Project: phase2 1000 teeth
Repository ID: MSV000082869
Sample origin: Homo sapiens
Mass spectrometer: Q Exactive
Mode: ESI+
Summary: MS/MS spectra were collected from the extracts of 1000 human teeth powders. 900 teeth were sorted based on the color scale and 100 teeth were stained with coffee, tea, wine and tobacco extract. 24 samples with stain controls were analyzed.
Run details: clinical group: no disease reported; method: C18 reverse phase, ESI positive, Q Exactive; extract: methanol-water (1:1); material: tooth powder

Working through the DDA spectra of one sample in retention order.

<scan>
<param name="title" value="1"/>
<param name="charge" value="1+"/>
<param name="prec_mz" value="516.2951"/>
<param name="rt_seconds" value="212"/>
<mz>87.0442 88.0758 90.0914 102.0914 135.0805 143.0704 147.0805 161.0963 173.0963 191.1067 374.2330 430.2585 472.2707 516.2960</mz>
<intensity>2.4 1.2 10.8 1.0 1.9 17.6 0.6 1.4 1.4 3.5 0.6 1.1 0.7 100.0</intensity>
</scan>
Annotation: Ion formula C29H42NO7+; adduct and structure open. Class: Benzene and substituted derivatives. Confidence 0.97.
Chance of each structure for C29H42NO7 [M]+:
- C=C(C)C(=O)OCC(O)COc1ccc(C(C)(C)c2ccc(OCC(O)C[N+](C)(C)CCO)cc2)cc1 (in silico), p=0.12
- not listed, p=0.88

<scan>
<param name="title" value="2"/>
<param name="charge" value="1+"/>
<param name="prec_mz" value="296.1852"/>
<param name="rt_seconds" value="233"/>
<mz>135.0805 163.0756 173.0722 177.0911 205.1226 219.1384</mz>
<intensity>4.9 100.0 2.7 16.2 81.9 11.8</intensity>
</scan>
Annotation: Best ion formula, uncertain: C16H26NO4+. Confidence 0.84.

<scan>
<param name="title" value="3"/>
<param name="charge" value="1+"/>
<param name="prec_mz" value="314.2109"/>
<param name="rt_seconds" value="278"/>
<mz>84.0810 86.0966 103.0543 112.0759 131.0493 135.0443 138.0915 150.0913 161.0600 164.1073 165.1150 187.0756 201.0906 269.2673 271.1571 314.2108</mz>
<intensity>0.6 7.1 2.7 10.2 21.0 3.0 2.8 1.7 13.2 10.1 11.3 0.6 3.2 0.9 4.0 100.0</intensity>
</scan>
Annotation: Ion C20H28NO2+; neutral C20H27NO2, RDBE 8; structure open.

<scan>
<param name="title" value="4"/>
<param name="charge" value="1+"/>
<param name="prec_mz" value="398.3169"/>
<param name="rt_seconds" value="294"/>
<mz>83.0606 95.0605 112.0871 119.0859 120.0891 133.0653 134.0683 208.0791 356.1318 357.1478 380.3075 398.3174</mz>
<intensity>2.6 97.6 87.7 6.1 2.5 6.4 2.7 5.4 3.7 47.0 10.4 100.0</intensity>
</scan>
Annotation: C25H40N3O+; most likely C25H39N3O as [M+H]+. No structure assigned. Class: Fatty Acyls. Confidence 0.95.

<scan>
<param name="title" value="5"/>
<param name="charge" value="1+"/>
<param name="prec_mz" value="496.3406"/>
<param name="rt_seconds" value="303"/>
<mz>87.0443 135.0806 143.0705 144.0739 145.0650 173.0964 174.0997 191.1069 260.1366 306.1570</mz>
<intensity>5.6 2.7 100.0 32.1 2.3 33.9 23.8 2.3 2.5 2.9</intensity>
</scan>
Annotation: Ion formula C24H51NO7P+; adduct and structure open. Class: Glycerophospholipids. Confidence 1.00.

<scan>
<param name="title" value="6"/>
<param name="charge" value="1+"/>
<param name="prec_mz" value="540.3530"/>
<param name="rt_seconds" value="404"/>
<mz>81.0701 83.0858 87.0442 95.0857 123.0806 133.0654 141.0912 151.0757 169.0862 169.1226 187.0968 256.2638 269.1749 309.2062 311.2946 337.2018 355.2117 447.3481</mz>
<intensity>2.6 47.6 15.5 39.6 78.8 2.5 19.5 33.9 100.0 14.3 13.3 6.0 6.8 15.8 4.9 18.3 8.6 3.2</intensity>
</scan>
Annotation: C29H50NO8+; most likely C29H46O8 as [M+NH4]+. No structure assigned. Class: Carboxylic acids and derivatives. Confidence 0.93.

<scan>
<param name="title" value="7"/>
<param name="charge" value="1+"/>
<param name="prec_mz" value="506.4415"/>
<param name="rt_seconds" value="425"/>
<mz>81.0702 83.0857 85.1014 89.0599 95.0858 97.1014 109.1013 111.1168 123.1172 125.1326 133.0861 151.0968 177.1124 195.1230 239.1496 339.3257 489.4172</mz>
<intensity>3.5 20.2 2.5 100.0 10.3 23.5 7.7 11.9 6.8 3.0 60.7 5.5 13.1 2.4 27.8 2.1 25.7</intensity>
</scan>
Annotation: C28H60NO6+; most likely C28H56O6 as [M+NH4]+. No structure assigned. Class: Organooxygen compounds. Confidence 0.98.
Chance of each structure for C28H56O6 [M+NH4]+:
- CCCCCCCCC=CCCCCCCCCOCCOCCOCCOCCOCCO, p=0.49
- not listed, p=0.51
